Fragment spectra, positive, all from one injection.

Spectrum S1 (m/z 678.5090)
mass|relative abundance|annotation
124.9993|0.082|C2H6O4P+
125.1325|0.092|C9H17+
184.0736|1.000|C5H15NO4P+
185.0745|0.116|
292.3008|0.136|C20H38N+
536.5042|0.261|C34H66NO3+
537.4891|0.522|C34H65O4+
538.4910|0.186|
539.5208|0.108|
676.6458|0.088|
Annotation: Composition C36H73NO8P+; not identified further. Likely class: Glycerophospholipids. (p = 0.98). Eluted at 10.2 min.

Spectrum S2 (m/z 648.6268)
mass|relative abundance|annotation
252.2663|0.260|
262.2525|0.677|C18H32N+
263.2602|0.268|
264.2691|1.000|C18H34N+
265.2706|0.419|
266.2840|0.253|C18H36N+
282.2770|0.242|C18H36NO+
299.2679|0.229|
645.5511|0.250|
646.6206|0.844|
Annotation: [M+H]+ of Cer 42:2;O2, C42H81NO3 (rule-based lipid annotation). Eluted at 10.4 min.

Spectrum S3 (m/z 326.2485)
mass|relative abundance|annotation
107.0869|0.166|
123.1124|0.110|
159.0659|0.425|
172.0750|1.000|C11H10NO+
173.0827|0.321|C11H11NO+•
184.0727|0.165|
186.0904|0.240|C12H12NO+
200.1124|0.124|
214.1229|0.116|C14H16NO+
326.2478|0.875|precursor
Annotation: Composition C22H32NO+; not identified further. Likely class: Quinolines and derivatives. (p = 0.95). Eluted at 7.3 min.
Candidates for C22H31NO [M+H]+, with the chance of each: 2-[(Z)-dodec-7-enyl]-1-methylquinolin-4-one, CCCCC=CCCCCCCc1cc(=O)c2ccccc2n1C, p=0.14 | 3-[(E)-dodec-1-enyl]-2-methyl-1H-quinolin-4-one, CCCCCCCCCCC=Cc1c(C)[nH]c2ccccc2c1=O, p=0.11 | 2-[(Z)-dodec-5-enyl]-1-methylquinolin-4-one, CCCCCCC=CCCCCc1cc(=O)c2ccccc2n1C, p=0.08 | 1-ethyl-2-[(E)-undec-1-enyl]quinolin-4-one, CCCCCCCCCC=Cc1cc(=O)c2ccccc2n1CC, p=0.05 | not listed, p=0.62

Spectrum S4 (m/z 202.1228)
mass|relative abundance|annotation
84.0853|0.091|
86.0968|0.074|C5H12N+
118.0652|0.084|C8H8N+
130.0662|0.178|
131.0679|0.093|
132.0736|0.115|
144.0437|0.079|C9H6NO+
158.0621|0.143|
159.0677|1.000|C10H9NO+•
160.0738|0.278|
Annotation: Likely formula C13H15NO ([M+H]+, ion C13H16NO+). Likely class: Quinolines and derivatives. (p = 0.98). Eluted at 3.9 min.
Candidates for C13H15NO [M+H]+, with the chance of each: 2-butyl-1H-quinolin-4-one, CCCCc1cc(=O)c2ccccc2[nH]1, p=0.38 | not listed, p=0.62

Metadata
Organism listed for the study: Pseudomonas aeruginosa group
Mass spectrometer: maXis
Material: sputum culture in artificial CF medium
Setting: pH 8
Health: cystic fibrosis
Title: WinCF pH Experiments
Accession: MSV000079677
